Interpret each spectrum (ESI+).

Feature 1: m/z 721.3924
343.190 1.000 C21H27O4+
361.201 0.957 C21H29O5+
123.044 0.340 C7H7O2+
325.180 0.229 C21H25O3+
203.143 0.143 C14H19O+
297.185 0.143 C20H25O2+
344.194 0.130
362.204 0.119
221.153 0.075 C14H21O2+
287.164 0.074 C18H23O3+
Best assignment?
The ion is C42H57O10+. Likely class: Prenol lipids. Estimated probability 0.99. Retention time: 319 s.

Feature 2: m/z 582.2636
362.118 1.000
582.264 0.532 C29H34F2N7O4+ precursor
546.244 0.223 C29H30F2N7O2+ (2 H2O lost)
391.071 0.202 C19H10FN5O4+•
307.014 0.122
564.254 0.109 C29H32F2N7O3+ (H2O lost)
363.121 0.088
380.128 0.082
472.228 0.070 C23H28F2N7O2+
335.009 0.068
What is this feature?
Ion C29H34F2N7O4+; neutral C29H33F2N7O4, RDBE 16; structure open. Retention time: 320 s.

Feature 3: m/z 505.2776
505.276 1.000 C26H42NaO8+ precursor
445.255 0.136 C24H38NaO6+ (C2H4O2 lost)
487.306 0.037
186.113 0.025
427.285 0.023
343.225 0.021 C20H32NaO3+
409.273 0.020 C25H38NaO3+ (CH4O5 lost)
469.295 0.020
446.259 0.019
390.073 0.017
Which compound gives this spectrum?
The ion is C26H42NaO8+. Estimated probability 0.98. Retention time: 328 s.

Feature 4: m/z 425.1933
425.193 1.000 C23H30NaO6+ precursor
205.047 0.634 C9H10NaO4+
243.136 0.175 C14H20NaO2+
383.219 0.157
177.052 0.060 C8H10NaO3+
384.222 0.059
407.256 0.052
229.157 0.051 C14H22NaO+
206.051 0.042
385.235 0.040
What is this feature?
Ion C23H30NaO6+, likely [M+Na]+ of C23H30O6; structure open. Estimated probability 0.96. Retention time: 344 s.

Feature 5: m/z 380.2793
320.258 1.000 C20H34NO2+ (C2H4O2 lost)
222.185 0.208 C14H24NO+
123.117 0.141 C9H15+
321.262 0.139
71.086 0.090 C5H11+
81.070 0.085 C6H9+
99.080 0.077 C6H11O+
162.055 0.065 C9H8NO2+
206.045 0.065
163.148 0.063 C12H19+
Best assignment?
The ion is C22H38NO4+. Estimated probability 0.99. Retention time: 389 s.

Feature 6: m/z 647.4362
89.060 1.000 C4H9O2+
133.086 0.607 C6H13O3+
57.070 0.523 C4H9+
277.216 0.291 C18H29O2+
87.044 0.224 C4H7O2+
233.190 0.223 C16H25O+
121.065 0.200 C8H9O+
177.112 0.158 C8H17O4+
165.091 0.122 C10H13O2+
147.081 0.121 C10H11O+
Which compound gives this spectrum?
The ion is C34H63O11+. Estimated probability 0.93. Retention time: 398 s.

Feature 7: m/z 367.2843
95.086 1.000 C7H11+
141.091 0.438 C8H13O2+
191.180 0.331
109.101 0.271 C8H13+
135.117 0.261 C10H15+
81.070 0.259 C6H9+
69.070 0.243 C5H9+
55.055 0.204 C4H7+
97.101 0.196 C7H13+
85.065 0.194 C5H9O+
Annotation?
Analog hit: FA 18:1;O2 | [M+H-H2O]+ | delta +70.0419 | +C4H6O. Ion formula C22H39O4+. The formula is firmer than the structure. Retention time: 410 s.

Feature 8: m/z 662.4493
87.044 1.000 C4H7O2+
57.070 0.133 C4H9+
662.446 0.122 C34H64NO11+ precursor
277.216 0.069 C18H29O2+
233.190 0.056 C16H25O+
89.060 0.050 C4H9O2+
121.065 0.044 C8H9O+
Which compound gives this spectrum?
Ion C34H64NO11+, likely [M+NH4]+ of C34H60O11; structure open. Estimated probability 0.97. Retention time: 434 s.
Structure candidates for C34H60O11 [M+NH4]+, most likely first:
  CCCCCCCCc1ccc(OCCOCCOCCOCCOCCOCCOCCOCCOCCOC(C)=O)cc1 (0.48)
  CC(=O)OCCOCCOCCOCCOCCOCCOCCOCCOCCOc1ccc(C(C)(C)CC(C)(C)C)cc1 (in silico) (0.05)
  something else (0.47)

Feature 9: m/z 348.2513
95.049 1.000 C6H7O+
109.101 0.960 C8H13+
123.044 0.756 C7H7O2+
110.105 0.590
96.052 0.579
124.047 0.559
297.212 0.490
156.074 0.403
329.241 0.380
155.070 0.337 C8H11O3+
Annotation?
The ion is C19H35NNaO3+. Another ion of the same compound would help confirm this. Estimated probability 0.94. Retention time: 442 s.

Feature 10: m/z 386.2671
386.266 1.000 C22H37NNaO3+ precursor
120.058 0.296 C8H8O+•
123.117 0.168 C9H15+
214.107 0.149
368.352 0.128
81.070 0.123 C6H9+
122.054 0.109
368.259 0.090
311.295 0.089
187.148 0.088 C14H19+
What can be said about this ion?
The ion is C22H37NNaO3+. Another ion of the same compound would help confirm this. Estimated probability 0.94. Retention time: 445 s.

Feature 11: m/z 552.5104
552.510 1.000 C33H66N3O3+ precursor
184.170 0.867 C11H22NO+
170.154 0.133 C10H20NO+
200.165 0.050 C11H22NO2+
352.321 0.048 C22H42NO2+
185.173 0.045
127.112 0.040 C8H15O+
Best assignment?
Ion C33H66N3O3+, likely [M+H]+ of C33H65N3O3; structure open. Estimated probability 0.73. Retention time: 446 s.

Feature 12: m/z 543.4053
95.086 1.000 C7H11+
85.065 0.957 C5H9O+
109.101 0.914 C8H13+
81.070 0.812 C6H9+
107.086 0.534 C8H11+
149.133 0.516 C11H17+
69.070 0.507 C5H9+
135.117 0.468 C10H15+
121.101 0.457
123.117 0.378 C9H15+
Which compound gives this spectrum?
The ion is C34H55O5+. Estimated probability 1.00. Retention time: 480 s.

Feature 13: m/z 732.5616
89.060 1.000
133.086 0.741
57.070 0.564 C4H9+
603.410 0.292 C32H59O10+
177.112 0.250
277.216 0.218 C18H29O2+
121.065 0.182 C8H9O+
165.091 0.153 C10H13O2+
732.562 0.124 C40H78NO10+ precursor
87.044 0.122 C4H7O2+
Annotation?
The ion is C40H78NO10+. Likely class: Benzene and substituted derivatives. Estimated probability 0.97. Retention time: 531 s.

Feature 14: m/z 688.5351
89.060 1.000
133.086 0.724
57.070 0.601 C4H9+
559.384 0.436 C30H55O9+
121.065 0.274 C8H9O+
277.216 0.237 C18H29O2+
177.113 0.223
165.091 0.210 C10H13O2+
447.259 0.180 C22H39O9+
87.044 0.122 C4H7O2+
Annotation?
Ion C38H74NO9+, likely [M+NH4]+ of C38H70O9; structure open. Estimated probability 0.92. Retention time: 531 s.
Structure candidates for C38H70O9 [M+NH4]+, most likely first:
  CCCCCCCCOCCOCCOCCOCCOCCOCCOCCOCCOc1ccc(CCCCCCCC)cc1 (0.07)
  CC(C)(C)CC(C)(C)c1ccc(OCCOCCOCCOCCOCCOCCOCCOCCO)c(C(C)(C)CC(C)(C)C)c1 (in silico) (0.05)
  something else (0.88)

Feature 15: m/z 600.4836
89.060 1.000
359.206 0.851 C18H31O7+
471.332 0.768 C26H47O7+
133.086 0.725
57.070 0.683 C4H9+
121.065 0.588 C8H9O+
165.091 0.518 C10H13O2+
277.216 0.219 C18H29O2+
177.112 0.214
209.117 0.196 C12H17O3+
Identity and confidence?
Ion C34H66NO7+, likely [M+NH4]+ of C34H62O7; structure open. Estimated probability 0.97. Retention time: 535 s.
Structure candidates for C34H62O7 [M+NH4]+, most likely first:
  CC(C)(C)CC(C)(C)c1ccc(OCCOCCOCCOCCOCCOCCO)c(C(C)(C)CC(C)(C)C)c1 (in silico) (0.06)
  CCCCCCCCOCCOCCOCCOCCOCCOCCOc1ccc(C(C)(C)CC(C)(C)C)cc1 (in silico) (0.05)
  something else (0.89)

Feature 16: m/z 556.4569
315.180 1.000 C16H27O6+
89.060 0.550
427.305 0.527 C24H43O6+
121.065 0.525 C8H9O+
57.070 0.509 C4H9+
133.086 0.467
165.091 0.420 C10H13O2+
209.117 0.183 C12H17O3+
316.183 0.091
177.112 0.082
Best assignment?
Ion C32H62NO6+, likely [M+NH4]+ of C32H58O6; structure open. Likely class: Benzene and substituted derivatives. Estimated probability 1.00. Retention time: 536 s.
Structure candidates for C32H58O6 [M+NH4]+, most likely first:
  CCCCCCCCOCCOCCOCCOCCOCCOc1ccc(C(C)(C)CC(C)(C)C)cc1 (in silico) (0.08)
  CCCCC(CC)COCCOCCOCCOCCOCCOc1ccc(C(C)(C)CC(C)(C)C)cc1 (in silico) (0.03)
  something else (0.89)

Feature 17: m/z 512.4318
271.154 1.000 C14H23O5+
121.065 0.357 C8H9O+
89.060 0.292
57.070 0.287 C4H9+
165.091 0.286 C10H13O2+
383.279 0.271 C22H39O5+
133.086 0.166
209.117 0.078 C12H17O3+
272.158 0.075
177.112 0.043
What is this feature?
Ion C30H58NO5+, likely [M+NH4]+ of C30H54O5; structure open. Likely class: Benzene and substituted derivatives. Estimated probability 0.96. Retention time: 537 s.

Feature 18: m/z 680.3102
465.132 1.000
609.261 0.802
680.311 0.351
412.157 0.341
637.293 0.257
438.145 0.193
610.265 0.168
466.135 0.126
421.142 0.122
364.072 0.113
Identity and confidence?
Unassigned. Retention time: 609 s.

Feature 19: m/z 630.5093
329.211 1.000 C21H29O3+
109.101 0.830 C8H13+
311.201 0.218 C21H27O2+
147.117 0.160 C11H15+
189.164 0.156 C14H21+
330.215 0.135
247.133 0.134 C15H19O3+
293.189 0.116 C21H25O+
145.101 0.112 C11H13+
187.148 0.109 C14H19+
What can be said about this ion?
Ion C39H68NO5+, likely [M+NH4]+ of C39H64O5; structure open. Estimated probability 0.81. Retention time: 630 s.

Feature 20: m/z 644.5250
343.227 1.000 C22H31O3+
109.101 0.697 C8H13+
59.061 0.339
311.201 0.159 C21H27O2+
187.148 0.143 C14H19+
123.044 0.143 C7H7O2+
155.070 0.129 C8H11O3+
189.164 0.126 C14H21+
95.049 0.125 C6H7O+
145.101 0.122 C11H13+
Best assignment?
Ion C40H70NO5+, likely [M+NH4]+ of C40H66O5; structure open. Likely class: Prenol lipids. Estimated probability 0.98. Retention time: 643 s.

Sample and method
Sample origin: Alternaria
Instrument: Q Exactive
Preparation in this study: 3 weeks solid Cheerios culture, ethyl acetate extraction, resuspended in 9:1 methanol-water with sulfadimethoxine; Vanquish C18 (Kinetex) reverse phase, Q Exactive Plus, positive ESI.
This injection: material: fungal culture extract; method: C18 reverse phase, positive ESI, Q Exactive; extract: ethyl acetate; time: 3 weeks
Study: Chemical and Genetic Fungal Diversity
